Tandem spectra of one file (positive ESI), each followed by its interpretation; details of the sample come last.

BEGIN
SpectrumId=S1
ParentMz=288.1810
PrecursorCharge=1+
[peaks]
60.081, 13 "C3H10N+"
85.029, 23 "C4H5O2+"
85.065, 100 "C5H9O+"
86.068, 4
127.076, 16 "C7H11O2+ (loss of C7H15NO3)"
130.086, 2
144.102, 3
145.050, 3
145.086, 6 "C7H13O3+ (loss of C7H13NO2)"
229.107, 15 "C11H17O5+ (loss of C3H9N)"
288.181, 65 "C14H26NO5+ (precursor)"
END
Likely formula C14H25NO5 ([M+H]+, ion C14H26NO5+). Estimated probability 0.84. Elutes at 5.0 min. Collision energy 35.

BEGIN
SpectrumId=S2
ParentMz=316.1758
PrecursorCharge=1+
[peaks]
60.081, 19 "C3H10N+"
81.070, 7 "C6H9+"
85.028, 100 "C4H5O2+"
86.032, 5
86.097, 3
91.054, 2
109.065, 12 "C7H9O+"
127.075, 10 "C7H11O2+ (loss of C8H15NO4)"
137.060, 39 "C8H9O2+ (loss of C7H17NO4)"
138.063, 3
144.102, 6 "C7H14NO2+ (loss of C8H12O4)"
155.070, 38 "C8H11O3+ (loss of C7H15NO3)"
156.074, 4
173.081, 2
211.097, 3
239.092, 16 "C12H15O5+ (loss of C3H11NO)"
257.102, 5 "C12H17O6+ (loss of C3H9N)"
316.176, 49 "C15H26NO6+ (precursor)"
END
Fragments are those of a acylcarnitine. Mass fits CAR 8:2;O2, C15H25NO6, as [M+H]+. Elutes at 5.0 min. Collision energy 35.

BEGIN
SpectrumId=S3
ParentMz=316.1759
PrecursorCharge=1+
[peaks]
60.081, 22 "C3H10N+"
81.067, 2
81.070, 9 "C6H9+"
85.028, 100 "C4H5O2+"
86.032, 5
95.049, 2
95.086, 3
109.065, 11 "C7H9O+"
127.075, 9 "C7H11O2+ (loss of C8H15NO4)"
137.060, 39 "C8H9O2+ (loss of C7H17NO4)"
138.063, 3
144.102, 6 "C7H14NO2+ (loss of C8H12O4)"
155.070, 38 "C8H11O3+ (loss of C7H15NO3)"
156.074, 4
173.081, 3
211.097, 6 "C11H15O4+ (loss of C4H11NO2)"
239.092, 17 "C12H15O5+ (loss of C3H11NO)"
240.095, 3
257.103, 6 "C12H17O6+ (loss of C3H9N)"
316.176, 56 "C15H26NO6+ (precursor)"
END
Level 3: CAR 8:2;O2 | C15H25NO6 | [M+H]+. Elutes at 5.0 min. Collision energy 35.

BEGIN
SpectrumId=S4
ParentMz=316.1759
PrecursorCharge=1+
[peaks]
60.081, 19 "C3H10N+"
81.070, 8 "C6H9+"
85.029, 100 "C4H5O2+"
86.032, 3
91.054, 2
109.065, 12 "C7H9O+"
127.075, 9 "C7H11O2+ (loss of C8H15NO4)"
137.060, 35 "C8H9O2+ (loss of C7H17NO4)"
138.063, 4
144.102, 6 "C7H14NO2+ (loss of C8H12O4)"
155.070, 43 "C8H11O3+ (loss of C7H15NO3)"
156.074, 3
173.081, 2
211.097, 5 "C11H15O4+ (loss of C4H11NO2)"
239.092, 15 "C12H15O5+ (loss of C3H11NO)"
257.103, 5 "C12H17O6+ (loss of C3H9N)"
316.176, 51 "C15H26NO6+ (precursor)"
END
acylcarnitine; CAR 8:2;O2; C15H25NO6; [M+H]+. Elutes at 5.0 min. Collision energy 35.

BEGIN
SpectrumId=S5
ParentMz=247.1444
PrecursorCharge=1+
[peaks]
60.081, 44 "C3H10N+ protonated trimethylamine"
144.081, 2 "C10H10N+ (loss of C4H9NO2)"
146.060, 23 "C9H8NO+ (loss of C5H11NO)"
147.064, 2
188.071, 100 "C11H10NO2+ (loss of C3H9N)"
189.074, 13
END
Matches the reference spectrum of Hypaphorine. Formula C14H18N2O2, ion [M+H]+, structure c1[nH]c2ccccc2c1CC(C(=O)[O-])[N+](C)(C)C. Class: Organic acids and derivatives / Carboxylic acids and derivatives. Elutes at 5.0 min. Collision energy 35.

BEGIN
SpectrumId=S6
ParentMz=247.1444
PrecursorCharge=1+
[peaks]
60.081, 41 "C3H10N+ protonated trimethylamine"
144.081, 4 "C10H10N+ (loss of C4H9NO2)"
146.060, 25 "C9H8NO+ (loss of C5H11NO)"
188.071, 100 "C11H10NO2+ (loss of C3H9N)"
189.074, 14
END
Neutral formula C14H18N2O2 ([M+H]+); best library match Hypaphorine, SMILES C[N+](C)(C)C(Cc1c[nH]c2ccccc12)C(=O)[O-]. Belongs to Organic acids and derivatives / Carboxylic acids and derivatives. Elutes at 5.0 min. Collision energy 35.

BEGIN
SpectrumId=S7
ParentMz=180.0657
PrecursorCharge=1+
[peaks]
105.034, 100 "C7H5O+ (loss of C2H5NO2)"
106.037, 8
END
Ion formula C9H10NO3+; adduct and structure open. Class: Benzene and substituted derivatives. Estimated probability 1.00. Elutes at 5.0 min. Collision energy 35.

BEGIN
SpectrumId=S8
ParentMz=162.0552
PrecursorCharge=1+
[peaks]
78.089, 1
81.045, 1
105.034, 34 "C7H5O+ (loss of C2H3NO)"
106.037, 2
131.049, 1
134.060, 3 "C8H8NO+ (loss of CO)"
135.080, 1
144.044, 1
162.055, 100 "C9H8NO2+ (precursor)"
END
Ion formula C9H8NO2+; adduct and structure open. Possibly formed in the source. Estimated probability 0.99. Elutes at 5.0 min. Collision energy 35.

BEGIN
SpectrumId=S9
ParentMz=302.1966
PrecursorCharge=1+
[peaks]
60.081, 12 "C3H10N+"
81.070, 21 "C6H9+"
84.045, 3
85.028, 100 "C4H5O2+"
86.032, 4
95.086, 36 "C7H11+"
96.089, 3
97.065, 4
99.081, 4
122.027, 3
123.081, 25 "C8H11O+ (loss of C7H17NO4)"
127.039, 3
130.050, 4 "C5H8NO3+ (loss of C10H20O2)"
141.091, 18 "C8H13O2+ (loss of C7H15NO3)"
144.102, 4 "C7H14NO2+ (loss of C8H14O3)"
172.043, 3
215.085, 3
225.113, 15 "C12H17O4+ (loss of C3H11NO)"
243.122, 8 "C12H19O5+ (loss of C3H9N)"
302.197, 46 "C15H28NO5+ (precursor)"
END
Lipid: CAR 8:1;O (C15H27NO5, [M+H]+). Elutes at 5.0 min. Collision energy 35.

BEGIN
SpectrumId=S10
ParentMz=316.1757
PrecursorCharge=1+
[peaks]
60.081, 18 "C3H10N+"
81.070, 9 "C6H9+"
85.029, 100 "C4H5O2+"
86.032, 3
86.097, 2
109.065, 16 "C7H9O+"
127.075, 14 "C7H11O2+ (loss of C8H15NO4)"
137.060, 71 "C8H9O2+ (loss of C7H17NO4)"
138.063, 5
144.102, 4
155.070, 42 "C8H11O3+ (loss of C7H15NO3)"
156.074, 5
173.081, 2
185.055, 2
211.097, 5 "C11H15O4+ (loss of C4H11NO2)"
239.092, 17 "C12H15O5+ (loss of C3H11NO)"
240.095, 2
257.102, 13 "C12H17O6+ (loss of C3H9N)"
258.106, 2
316.176, 46 "C15H26NO6+ (precursor)"
END
CAR 8:2;O2, C15H25NO6, [M+H]+; acylcarnitine by its class-specific fragments. Elutes at 5.0 min. Collision energy 35.

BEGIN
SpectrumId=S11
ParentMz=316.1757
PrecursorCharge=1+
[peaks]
60.081, 20 "C3H10N+"
61.084, 5
81.070, 10 "C6H9+"
82.073, 5
82.912, 2
85.028, 100 "C4H5O2+"
86.032, 37
86.096, 3
87.033, 3
95.086, 6 "C7H11+"
109.065, 12 "C7H9O+"
110.068, 8
121.064, 2
123.081, 4 "C8H11O+ (loss of C7H15NO5)"
127.076, 7 "C7H11O2+ (loss of C8H15NO4)"
128.079, 6
137.060, 43 "C8H9O2+ (loss of C7H17NO4)"
138.063, 39
141.019, 3
144.102, 4
155.071, 26 "C8H11O3+ (loss of C7H15NO3)"
156.074, 26
157.077, 2
158.929, 2
161.097, 3
165.213, 3
182.118, 3
211.097, 3
212.101, 6
240.095, 18
257.101, 4
258.105, 10
312.300, 2
END
Lipid: CAR 8:2;O2 (C15H25NO6, [M+H]+). Elutes at 5.0 min. Collision energy 35.

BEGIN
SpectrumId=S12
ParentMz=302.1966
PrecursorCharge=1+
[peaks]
60.081, 11 "C3H10N+"
81.070, 20 "C6H9+"
85.028, 100 "C4H5O2+"
86.032, 5
95.086, 33 "C7H11+"
96.089, 2
123.081, 23 "C8H11O+ (loss of C7H17NO4)"
124.084, 2
141.091, 19 "C8H13O2+ (loss of C7H15NO3)"
144.102, 4
157.050, 2
225.113, 16 "C12H17O4+ (loss of C3H11NO)"
226.116, 2
243.123, 8 "C12H19O5+ (loss of C3H9N)"
302.196, 38 "C15H28NO5+ (precursor)"
END
[M+H]+ of CAR 8:1;O, C15H27NO5 (rule-based lipid annotation). The places of the oxygens and of any double bond are not determined. Elutes at 5.0 min. Collision energy 35.

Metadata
MS platform: Thermo Orbitrap Exploris 480
Sample: run type: pooled QC; chromatography: Reversed phase; ACQUITY UPLC HSS C18 (100 x 2.1mm,1.8um); material: Urine; sample source: Solvent Mixture
Project: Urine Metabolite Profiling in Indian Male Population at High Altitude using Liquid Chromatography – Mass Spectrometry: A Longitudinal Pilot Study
